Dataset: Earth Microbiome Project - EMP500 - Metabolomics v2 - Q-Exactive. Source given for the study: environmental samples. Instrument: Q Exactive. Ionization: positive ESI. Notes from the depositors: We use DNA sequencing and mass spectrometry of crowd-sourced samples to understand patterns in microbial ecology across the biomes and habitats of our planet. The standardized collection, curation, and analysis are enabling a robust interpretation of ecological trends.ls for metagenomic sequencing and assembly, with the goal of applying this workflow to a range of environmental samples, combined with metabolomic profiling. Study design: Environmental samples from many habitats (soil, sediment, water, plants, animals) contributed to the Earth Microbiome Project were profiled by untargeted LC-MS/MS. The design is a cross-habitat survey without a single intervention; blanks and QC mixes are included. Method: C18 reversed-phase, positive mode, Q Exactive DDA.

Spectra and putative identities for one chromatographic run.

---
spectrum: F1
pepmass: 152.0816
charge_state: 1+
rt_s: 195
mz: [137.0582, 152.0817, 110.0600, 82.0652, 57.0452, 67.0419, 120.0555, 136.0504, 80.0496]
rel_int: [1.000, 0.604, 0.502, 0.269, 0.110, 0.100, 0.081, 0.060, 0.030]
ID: Main product ions: 110.0600 C6H8NO+, 82.0652 C5H8N+, 57.0452 C2H5N2+. Composition C7H10N3O+; not identified further. Estimated probability 0.97.

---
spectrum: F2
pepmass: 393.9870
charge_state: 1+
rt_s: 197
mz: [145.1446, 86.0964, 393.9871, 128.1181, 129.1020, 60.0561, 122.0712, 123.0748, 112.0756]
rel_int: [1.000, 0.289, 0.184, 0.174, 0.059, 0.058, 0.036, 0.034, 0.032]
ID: C11H18Br2N5O+; most likely C11H17Br2N5O as [M+H]+. No structure assigned. Class: Carboxylic acids and derivatives. Estimated probability 0.96.
Candidates for C11H17Br2N5O [M+H]+, with the chance of each: N=C(N)NCCCCCNC(=O)c1cc(Br)c(Br)[nH]1 (in silico): 0.17; none of these: 0.83

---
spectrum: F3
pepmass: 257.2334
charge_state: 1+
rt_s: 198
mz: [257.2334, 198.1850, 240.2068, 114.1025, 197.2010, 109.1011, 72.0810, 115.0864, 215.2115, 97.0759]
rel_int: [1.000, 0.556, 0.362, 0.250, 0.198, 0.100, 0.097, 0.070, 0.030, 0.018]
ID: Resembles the [M+H]+ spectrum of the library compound (CCCCC(=O)NCCCCN=C(N)N, m/z 215.1866); the precursor differs by +C3H6. 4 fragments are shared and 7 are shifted. So [M+H]+ of C13H28N4O.

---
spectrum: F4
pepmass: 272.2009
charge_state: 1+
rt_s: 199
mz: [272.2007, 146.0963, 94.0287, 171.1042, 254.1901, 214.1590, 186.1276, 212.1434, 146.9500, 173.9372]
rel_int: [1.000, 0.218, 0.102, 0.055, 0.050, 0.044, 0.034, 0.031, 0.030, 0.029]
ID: C18H26NO+; most likely C18H25NO as [M+H]+. No structure assigned. Estimated probability 0.82.

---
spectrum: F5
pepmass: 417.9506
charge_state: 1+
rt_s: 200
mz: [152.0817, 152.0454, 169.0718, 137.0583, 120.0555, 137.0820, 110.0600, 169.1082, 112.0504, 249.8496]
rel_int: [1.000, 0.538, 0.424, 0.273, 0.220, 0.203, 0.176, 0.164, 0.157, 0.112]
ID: C12H14Br2N5O2+; most likely C12H13Br2N5O2 as [M+H]+. No structure assigned. Estimated probability 0.99.

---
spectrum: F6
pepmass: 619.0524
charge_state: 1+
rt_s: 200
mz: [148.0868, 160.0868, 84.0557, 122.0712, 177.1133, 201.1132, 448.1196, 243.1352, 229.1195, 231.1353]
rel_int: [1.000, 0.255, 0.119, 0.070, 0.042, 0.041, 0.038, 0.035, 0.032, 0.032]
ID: Main product ions: 201.1132 C11H13N4+, 160.0868 C9H10N3+, 148.0868 C8H10N3+, 122.0712 C6H8N3+, 84.0557 C3H6N3+. C22H25Br2N10O2+; most likely C22H24Br2N10O2 as [M+H]+. No structure assigned. Estimated probability 0.99.
Candidates for C22H24Br2N10O2 [M+H]+, with the chance of each: Sceptrin, N=c1[nH]cc(C2C(CNC(=O)c3cc(Br)c[nH]3)C(CNC(=O)c3cc(Br)c[nH]3)C2c2c[nH]c(=N)[nH]2)[nH]1: 0.39; Ageliferin, Nc1nc(C2c3[nH]c(N)nc3CC(CNC(=O)c3cc(Br)c[nH]3)C2CNC(=O)c2cc(Br)c[nH]2)c[nH]1: 0.28; Nc1ncc(C(CCNC(=O)c2cc(Br)c[nH]2)c2[nH]c(N)nc2C=CCNC(=O)c2cc(Br)c[nH]2)[nH]1: 0.09; none of these: 0.24

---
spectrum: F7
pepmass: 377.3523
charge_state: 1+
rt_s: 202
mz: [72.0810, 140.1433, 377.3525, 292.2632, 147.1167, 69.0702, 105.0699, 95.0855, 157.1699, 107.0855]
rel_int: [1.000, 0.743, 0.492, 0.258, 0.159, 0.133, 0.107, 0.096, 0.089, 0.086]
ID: C24H45N2O+; most likely C24H44N2O as [M+H]+. No structure assigned. Estimated probability 0.94.

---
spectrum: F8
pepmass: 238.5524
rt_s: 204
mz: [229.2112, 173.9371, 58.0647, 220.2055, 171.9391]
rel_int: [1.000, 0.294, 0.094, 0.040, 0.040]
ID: Unassigned.

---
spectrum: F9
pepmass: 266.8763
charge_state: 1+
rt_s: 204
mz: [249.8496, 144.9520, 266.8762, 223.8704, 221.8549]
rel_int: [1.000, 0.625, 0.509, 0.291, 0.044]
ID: C5H5Br2N2O+; most likely C5H4Br2N2O as [M+H]+. No structure assigned. Class: Carboxylic acids and derivatives. Estimated probability 0.99.
Candidates for C5H4Br2N2O [M+H]+, with the chance of each: 4,5-dibromo-1h-pyrrole-2-carboxamide, NC(=O)c1cc(Br)c(Br)[nH]1: 0.36; dibromopyrrole-2-carboxamide, NC(=O)c1[nH]cc(Br)c1Br: 0.13; none of these: 0.51

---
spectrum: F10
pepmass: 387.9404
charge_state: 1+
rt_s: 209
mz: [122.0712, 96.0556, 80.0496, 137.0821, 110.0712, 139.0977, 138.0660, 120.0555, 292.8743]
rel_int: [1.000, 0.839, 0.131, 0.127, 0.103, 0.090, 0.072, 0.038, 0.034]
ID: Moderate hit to Oroidin - CASMI2016 Category 1 - Challenge 7, Nc1nc(C=CCNC(=O)c2cc(Br)c(Br)[nH]2)c[nH]1; C11H11Br2N5O as [M+H]+. The formula is firmer than the structure.

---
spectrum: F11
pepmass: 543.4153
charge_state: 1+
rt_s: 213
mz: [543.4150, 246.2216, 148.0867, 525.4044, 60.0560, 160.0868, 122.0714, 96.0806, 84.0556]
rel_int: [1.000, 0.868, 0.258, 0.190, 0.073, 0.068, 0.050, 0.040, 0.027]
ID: Composition C33H55N2O4+; not identified further. Estimated probability 0.99.

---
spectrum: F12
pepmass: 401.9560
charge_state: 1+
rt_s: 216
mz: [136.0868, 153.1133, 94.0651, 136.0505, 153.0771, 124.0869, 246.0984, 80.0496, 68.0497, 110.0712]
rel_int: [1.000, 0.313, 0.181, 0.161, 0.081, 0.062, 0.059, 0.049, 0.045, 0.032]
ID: C12H14Br2N5O+; most likely C12H13Br2N5O as [M+H]+. No structure assigned. Estimated probability 0.98.
Candidates for C12H13Br2N5O [M+H]+, with the chance of each: Cn1c(C=CCNC(=O)c2cc(Br)c(Br)[nH]2)cnc1N: 0.34; Nc1nc(C=CCCNC(=O)c2cc(Br)c(Br)[nH]2)c[nH]1 (in silico): 0.03; CNc1ncc(C=CCNC(=O)c2cc(Br)c(Br)[nH]2)[nH]1: 0.03; none of these: 0.60

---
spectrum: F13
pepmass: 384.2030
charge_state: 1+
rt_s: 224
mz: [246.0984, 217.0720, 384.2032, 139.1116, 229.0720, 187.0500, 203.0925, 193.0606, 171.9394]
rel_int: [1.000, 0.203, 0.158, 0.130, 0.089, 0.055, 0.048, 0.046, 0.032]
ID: Level 4: C20H25N5O3 | [M+H]+.

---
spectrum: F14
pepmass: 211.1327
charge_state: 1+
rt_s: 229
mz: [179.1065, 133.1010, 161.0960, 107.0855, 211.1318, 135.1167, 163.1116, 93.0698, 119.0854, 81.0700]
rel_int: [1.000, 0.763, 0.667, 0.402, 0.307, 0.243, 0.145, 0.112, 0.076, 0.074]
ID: Peaks explained: 179.1065 C11H15O2+, 133.1010 C10H13+. Level 3: related to the [M+H]+ ion of Loliolide, CC1(C)CC(O)CC2(C)OC(=O)C=C12, with +CH2 (+14.0157 Da). 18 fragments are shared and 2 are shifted. That gives C12H18O3 ([M+H]+). Likely change: one more CH2 (methylated form or homolog).

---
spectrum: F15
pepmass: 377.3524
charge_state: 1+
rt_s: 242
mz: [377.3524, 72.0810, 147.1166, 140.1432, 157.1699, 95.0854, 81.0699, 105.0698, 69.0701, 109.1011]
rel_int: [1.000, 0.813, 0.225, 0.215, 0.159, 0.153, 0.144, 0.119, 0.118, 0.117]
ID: C24H45N2O+; most likely C24H44N2O as [M+H]+. No structure assigned. Estimated probability 0.94.

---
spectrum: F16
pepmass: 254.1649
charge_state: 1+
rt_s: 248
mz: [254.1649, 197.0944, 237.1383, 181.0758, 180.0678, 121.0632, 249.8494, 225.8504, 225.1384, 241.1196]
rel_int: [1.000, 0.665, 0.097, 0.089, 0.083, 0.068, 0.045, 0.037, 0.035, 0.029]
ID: C16H20N3+; most likely C16H19N3 as [M+H]+. No structure assigned. Estimated probability 0.94.

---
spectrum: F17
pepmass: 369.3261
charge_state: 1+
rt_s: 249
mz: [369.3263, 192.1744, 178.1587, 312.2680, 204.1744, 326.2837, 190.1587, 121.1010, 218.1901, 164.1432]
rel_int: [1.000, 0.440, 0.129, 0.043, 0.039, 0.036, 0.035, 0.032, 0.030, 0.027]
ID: Peaks explained: 326.2837 C23H36N+, 312.2680 C22H34N+, 204.1744 C14H22N+, 192.1744 C13H22N+, 190.1587 C13H20N+, 178.1587 C12H20N+. C25H41N2+; most likely C25H40N2 as [M+H]+. No structure assigned. Estimated probability 0.75.

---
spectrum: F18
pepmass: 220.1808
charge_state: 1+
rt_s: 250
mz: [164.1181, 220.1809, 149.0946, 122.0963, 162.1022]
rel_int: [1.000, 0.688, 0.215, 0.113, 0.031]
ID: Assigned ions: 164.1181 C9H14N3+, 122.0963 C8H12N+. Composition C13H22N3+; not identified further. Estimated probability 0.97.

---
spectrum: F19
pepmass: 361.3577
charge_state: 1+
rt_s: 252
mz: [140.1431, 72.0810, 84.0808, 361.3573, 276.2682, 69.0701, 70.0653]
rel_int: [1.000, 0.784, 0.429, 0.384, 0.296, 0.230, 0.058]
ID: Main product ions: 276.2682 C19H34N+, 140.1431 C9H18N+, 84.0808 C5H10N+, 72.0810 C4H10N+. Composition C24H45N2+; not identified further. Estimated probability 1.00.

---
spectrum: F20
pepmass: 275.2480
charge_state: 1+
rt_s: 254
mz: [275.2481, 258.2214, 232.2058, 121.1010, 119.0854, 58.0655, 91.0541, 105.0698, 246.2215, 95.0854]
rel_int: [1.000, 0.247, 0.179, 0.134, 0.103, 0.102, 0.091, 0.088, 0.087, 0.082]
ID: Fragments: 258.2214 C18H28N+, 232.2058 C16H26N+, 121.1010 C9H13+, 119.0854 C9H11+. C18H31N2+; most likely C18H30N2 as [M+H]+. No structure assigned. Estimated probability 0.83.

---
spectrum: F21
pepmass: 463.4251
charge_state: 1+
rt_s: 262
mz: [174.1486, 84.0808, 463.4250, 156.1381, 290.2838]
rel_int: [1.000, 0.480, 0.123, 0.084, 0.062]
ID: Fragment formulas: 174.1486 C9H20NO2+, 84.0808 C5H10N+. Composition C29H55N2O2+; not identified further. Estimated probability 0.99.

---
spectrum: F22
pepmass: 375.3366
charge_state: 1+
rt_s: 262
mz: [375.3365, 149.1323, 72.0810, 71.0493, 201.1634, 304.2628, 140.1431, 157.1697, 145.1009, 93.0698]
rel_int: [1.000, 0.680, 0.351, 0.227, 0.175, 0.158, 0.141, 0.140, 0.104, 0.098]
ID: C24H43N2O+; most likely C24H42N2O as [M+H]+. No structure assigned. Estimated probability 0.82.

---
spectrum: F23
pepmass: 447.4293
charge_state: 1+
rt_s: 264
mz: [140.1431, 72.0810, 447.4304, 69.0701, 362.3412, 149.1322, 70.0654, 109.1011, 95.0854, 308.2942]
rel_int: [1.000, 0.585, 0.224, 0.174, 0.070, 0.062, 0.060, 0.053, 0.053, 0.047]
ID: C29H55N2O+; most likely C29H54N2O as [M+H]+. No structure assigned. Estimated probability 0.93.

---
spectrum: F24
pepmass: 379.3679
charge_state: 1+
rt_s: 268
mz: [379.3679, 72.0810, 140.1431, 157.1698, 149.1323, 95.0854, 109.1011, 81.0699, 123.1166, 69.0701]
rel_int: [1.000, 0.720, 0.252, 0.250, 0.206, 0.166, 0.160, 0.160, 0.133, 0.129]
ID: C24H47N2O+; most likely C24H46N2O as [M+H]+. No structure assigned. Class: Prenol lipids. Estimated probability 0.95.

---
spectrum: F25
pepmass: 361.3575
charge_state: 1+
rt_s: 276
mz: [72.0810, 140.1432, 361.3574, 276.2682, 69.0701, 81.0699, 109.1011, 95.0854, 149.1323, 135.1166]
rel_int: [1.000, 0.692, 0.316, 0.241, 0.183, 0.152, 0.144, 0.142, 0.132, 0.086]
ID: Fragments: 276.2682 C19H34N+, 140.1432 C9H18N+, 72.0810 C4H10N+. C24H45N2+; most likely C24H44N2 as [M+H]+. No structure assigned. Estimated probability 0.96.

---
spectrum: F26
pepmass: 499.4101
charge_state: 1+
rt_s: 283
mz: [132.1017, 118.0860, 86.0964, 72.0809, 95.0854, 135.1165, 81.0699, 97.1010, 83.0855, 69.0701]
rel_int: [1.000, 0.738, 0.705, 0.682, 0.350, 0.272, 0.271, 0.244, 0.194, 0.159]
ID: Assigned ions: 135.1165 C10H15+, 132.1017 C6H14NO2+, 118.0860 C5H12NO2+, 95.0854 C7H11+, 86.0964 C5H12N+, 72.0809 C4H10N+. Composition C28H55N2O5+; not identified further. Class: Carboxylic acids and derivatives. Estimated probability 0.95.

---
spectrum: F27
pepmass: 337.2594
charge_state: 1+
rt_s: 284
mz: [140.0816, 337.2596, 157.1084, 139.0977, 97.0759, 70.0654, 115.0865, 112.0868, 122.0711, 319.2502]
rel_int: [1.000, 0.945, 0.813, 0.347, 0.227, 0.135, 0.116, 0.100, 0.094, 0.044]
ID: Fragment formulas: 157.1084 C6H13N4O+, 140.0816 C6H10N3O+, 139.0977 C6H11N4+, 97.0759 C5H9N2+. Ion formula probably C18H33N4O2+. Estimated probability 0.64.

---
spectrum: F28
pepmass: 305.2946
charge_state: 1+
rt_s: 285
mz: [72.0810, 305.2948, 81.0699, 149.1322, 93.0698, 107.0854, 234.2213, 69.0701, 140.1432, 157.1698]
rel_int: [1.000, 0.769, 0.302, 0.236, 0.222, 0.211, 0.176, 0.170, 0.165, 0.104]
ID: Ion formula probably C20H37N2+. Another ion of the same compound would help confirm this. Estimated probability 0.66.

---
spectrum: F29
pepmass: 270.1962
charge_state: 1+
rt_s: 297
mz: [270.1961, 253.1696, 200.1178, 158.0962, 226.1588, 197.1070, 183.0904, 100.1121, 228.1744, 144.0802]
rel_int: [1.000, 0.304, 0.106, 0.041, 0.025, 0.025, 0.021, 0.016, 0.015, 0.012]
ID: C17H24N3+; most likely C17H23N3 as [M+H]+. No structure assigned. Estimated probability 0.92.

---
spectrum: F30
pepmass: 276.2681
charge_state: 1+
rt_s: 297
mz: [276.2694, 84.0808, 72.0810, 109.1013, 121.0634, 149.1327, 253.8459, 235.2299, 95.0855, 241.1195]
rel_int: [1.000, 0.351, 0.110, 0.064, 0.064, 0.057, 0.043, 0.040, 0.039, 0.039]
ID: Composition C19H34N+; not identified further. Possibly formed in the source. Estimated probability 0.98.
